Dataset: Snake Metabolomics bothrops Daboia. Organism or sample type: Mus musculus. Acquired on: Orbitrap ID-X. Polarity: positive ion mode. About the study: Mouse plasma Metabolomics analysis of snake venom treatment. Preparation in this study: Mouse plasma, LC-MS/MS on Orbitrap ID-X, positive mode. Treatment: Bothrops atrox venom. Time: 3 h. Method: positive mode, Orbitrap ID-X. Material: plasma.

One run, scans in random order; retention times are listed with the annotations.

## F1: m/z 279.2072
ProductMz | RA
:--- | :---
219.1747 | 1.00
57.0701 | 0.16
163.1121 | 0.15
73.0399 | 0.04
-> Likely formula C16H26N2O2 ([M+H]+, ion C16H27N2O2+). Class: Benzene and substituted derivatives. It comes off at 30.0 min.
Annotated peaks: 219.1747: C15H23O+ | 163.1121: C11H15O+ | 73.0399: C2H5N2O+ | 57.0701: C4H9+
Possible structures for C16H26N2O2 [M+H]+ (probability): 0.30 (3,5-ditert-butyl-4-hydroxyphenyl)methylurea, CC(C)(C)c1cc(CNC(N)=O)cc(C(C)(C)C)c1O | 0.09 CN(Cc1cc(C(C)(C)C)c(O)c(C(C)(C)C)c1)N=O (in silico) | 0.61 something else

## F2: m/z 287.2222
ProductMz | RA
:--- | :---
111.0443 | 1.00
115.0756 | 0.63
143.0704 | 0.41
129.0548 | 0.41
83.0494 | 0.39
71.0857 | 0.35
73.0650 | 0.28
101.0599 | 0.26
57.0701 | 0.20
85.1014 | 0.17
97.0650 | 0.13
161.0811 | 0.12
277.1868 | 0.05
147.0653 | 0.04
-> Likely formula C16H30O4 ([M+H]+, ion C16H31O4+). Class: Fatty Acyls. It comes off at 30.6 min.
Annotated peaks: 161.0811: C7H13O4+ | 147.0653: C6H11O4+ | 143.0704: C7H11O3+ | 129.0548: C6H9O3+ | 115.0756: C6H11O2+ | 111.0443: C6H7O2+ | 101.0599: C5H9O2+ | 97.0650: C6H9O+ | 85.1014: C6H13+ | 83.0494: C5H7O+ | 73.0650: C4H9O+ | 71.0857: C5H11+ | 57.0701: C4H9+
Possible structures for C16H30O4 [M+H]+ (probability): 0.33 1-O-methyl 6-O-nonyl hexanedioate, CCCCCCCCCOC(=O)CCCCC(=O)OC | 0.18 7-nonoxy-7-oxoheptanoic acid, CCCCCCCCCOC(=O)CCCCCC(=O)O | 0.49 something else

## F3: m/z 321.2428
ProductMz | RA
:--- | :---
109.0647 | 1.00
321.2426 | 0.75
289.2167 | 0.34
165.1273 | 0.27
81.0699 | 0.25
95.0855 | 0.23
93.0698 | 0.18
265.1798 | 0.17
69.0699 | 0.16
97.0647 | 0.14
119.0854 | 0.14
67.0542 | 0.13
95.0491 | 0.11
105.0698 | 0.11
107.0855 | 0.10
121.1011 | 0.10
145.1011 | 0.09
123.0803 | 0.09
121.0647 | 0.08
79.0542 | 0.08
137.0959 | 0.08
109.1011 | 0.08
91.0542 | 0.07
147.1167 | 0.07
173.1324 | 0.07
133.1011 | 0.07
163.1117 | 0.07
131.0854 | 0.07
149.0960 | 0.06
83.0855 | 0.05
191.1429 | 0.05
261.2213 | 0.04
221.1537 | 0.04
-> Likely formula C20H32O3 ([M+H]+, ion C20H33O3+). It comes off at 31.2 min.
Annotated peaks: 321.2426: C20H33O3+ precursor | 289.2167: C19H29O2+ | 265.1798: C16H25O3+ | 261.2213: C18H29O+ | 221.1537: C14H21O2+ | 191.1429: C13H19O+ | 173.1324: C13H17+ | 165.1273: C11H17O+ | 163.1117: C11H15O+ | 149.0960: C10H13O+ | 147.1167: C11H15+ | 145.1011: C11H13+ | 137.0959: C9H13O+ | 133.1011: C10H13+ | 131.0854: C10H11+ | 123.0803: C8H11O+ | 121.1011: C9H13+ | 121.0647: C8H9O+ | 119.0854: C9H11+ | 109.1011: C8H13+ | 109.0647: C7H9O+ | 107.0855: C8H11+ | 105.0698: C8H9+ | 97.0647: C6H9O+ | 95.0855: C7H11+ | 95.0491: C6H7O+ | 93.0698: C7H9+ | 91.0542: C7H7+ | 83.0855: C6H11+ | 81.0699: C6H9+ | 79.0542: C6H7+ | 69.0699: C5H9+ | 67.0542: C5H7+

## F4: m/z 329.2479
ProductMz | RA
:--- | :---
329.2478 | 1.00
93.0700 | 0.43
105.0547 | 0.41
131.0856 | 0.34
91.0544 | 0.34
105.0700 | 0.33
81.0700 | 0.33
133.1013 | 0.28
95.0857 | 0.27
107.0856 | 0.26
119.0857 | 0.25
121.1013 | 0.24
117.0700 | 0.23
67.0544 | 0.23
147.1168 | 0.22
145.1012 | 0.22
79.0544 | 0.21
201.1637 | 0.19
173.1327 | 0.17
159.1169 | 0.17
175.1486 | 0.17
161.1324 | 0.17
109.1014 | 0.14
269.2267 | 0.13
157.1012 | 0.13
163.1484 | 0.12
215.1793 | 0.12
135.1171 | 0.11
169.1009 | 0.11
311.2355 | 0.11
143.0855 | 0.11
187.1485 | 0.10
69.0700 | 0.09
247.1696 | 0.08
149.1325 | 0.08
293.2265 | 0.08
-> Composition C22H33O2+; not identified further. Class: Fatty Acyls. It comes off at 31.5 min.
Annotated peaks: 329.2478: C22H33O2+ precursor | 293.2265: C22H29+ | 269.2267: C20H29+ | 247.1696: C16H23O2+ | 215.1793: C16H23+ | 201.1637: C15H21+ | 187.1485: C14H19+ | 175.1486: C13H19+ | 173.1327: C13H17+ | 169.1009: C13H13+ | 163.1484: C12H19+ | 161.1324: C12H17+ | 159.1169: C12H15+ | 157.1012: C12H13+ | 149.1325: C11H17+ | 147.1168: C11H15+ | 145.1012: C11H13+ | 143.0855: C11H11+ | 135.1171: C10H15+ | 133.1013: C10H13+ | 131.0856: C10H11+ | 121.1013: C9H13+ | 119.0857: C9H11+ | 117.0700: C9H9+ | 109.1014: C8H13+ | 107.0856: C8H11+ | 105.0700: C8H9+ | 95.0857: C7H11+ | 93.0700: C7H9+ | 91.0544: C7H7+ | 81.0700: C6H9+ | 79.0544: C6H7+ | 69.0700: C5H9+ | 67.0544: C5H7+

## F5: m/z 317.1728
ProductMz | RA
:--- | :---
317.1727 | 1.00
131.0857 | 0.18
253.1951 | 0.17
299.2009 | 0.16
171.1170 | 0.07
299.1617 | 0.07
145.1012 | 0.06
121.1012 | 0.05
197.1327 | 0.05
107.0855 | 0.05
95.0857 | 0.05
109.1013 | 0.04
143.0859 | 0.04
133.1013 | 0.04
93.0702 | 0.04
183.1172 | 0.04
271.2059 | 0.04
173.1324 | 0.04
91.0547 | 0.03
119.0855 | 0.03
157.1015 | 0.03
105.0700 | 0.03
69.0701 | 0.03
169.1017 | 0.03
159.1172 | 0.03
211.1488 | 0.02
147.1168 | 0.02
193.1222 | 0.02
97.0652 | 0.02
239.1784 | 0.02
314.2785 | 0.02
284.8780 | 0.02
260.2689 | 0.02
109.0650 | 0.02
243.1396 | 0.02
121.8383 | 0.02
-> Composition C17H26NaO4+; not identified further. Another ion of the same compound would help confirm this. It comes off at 29.4 min.
Annotated peaks: 317.1727: C17H26NaO4+ precursor | 299.1617: C17H24NaO3+ | 243.1396: C16H19O2+ | 211.1488: C16H19+ | 197.1327: C15H17+ | 193.1222: C12H17O2+ | 183.1172: C14H15+ | 173.1324: C13H17+ | 171.1170: C13H15+ | 169.1017: C13H13+ | 159.1172: C12H15+ | 157.1015: C12H13+ | 147.1168: C11H15+ | 145.1012: C11H13+ | 143.0859: C11H11+ | 133.1013: C10H13+ | 131.0857: C10H11+ | 121.1012: C9H13+ | 119.0855: C9H11+ | 109.1013: C8H13+ | 109.0650: C7H9O+ | 107.0855: C8H11+ | 105.0700: C8H9+ | 97.0652: C6H9O+ | 95.0857: C7H11+ | 93.0702: C7H9+ | 91.0547: C7H7+ | 69.0701: C5H9+

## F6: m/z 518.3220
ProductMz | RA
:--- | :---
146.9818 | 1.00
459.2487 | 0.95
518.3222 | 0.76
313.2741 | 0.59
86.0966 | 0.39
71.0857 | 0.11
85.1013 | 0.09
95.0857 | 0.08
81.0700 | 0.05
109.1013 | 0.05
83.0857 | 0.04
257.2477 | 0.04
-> Composition C24H50NNaO7P+; not identified further. Class: Glycerophospholipids. It comes off at 30.8 min.
Annotated peaks: 518.3222: C24H50NNaO7P+ precursor | 459.2487: C21H41NaO7P+ | 313.2741: C19H37O3+ | 257.2477: C16H33O2+ | 146.9818: C2H5NaO4P+ | 109.1013: C8H13+ | 95.0857: C7H11+ | 86.0966: C5H12N+ | 85.1013: C6H13+ | 83.0857: C6H11+ | 81.0700: C6H9+ | 71.0857: C5H11+

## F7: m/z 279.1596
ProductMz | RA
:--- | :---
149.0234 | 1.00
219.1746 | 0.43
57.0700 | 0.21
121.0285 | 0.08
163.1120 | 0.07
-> Formula C16H22O4, ion [M+H]+. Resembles Dibutyl phthalate (CCCCOC(=O)c1ccccc1C(=O)OCCCC) but not peak for peak; possibly an isomer. Ambiguous: O=C1CCC2(CC1)OOC1(O2)C2CC3CC(C2)CC1C3 fits too. Compound class: Benzenoids / Benzene and substituted derivatives. It comes off at 30.1 min.
Annotated peaks: 149.0234: C8H5O3+ | 121.0285: C7H5O2+ | 57.0700: C4H9+
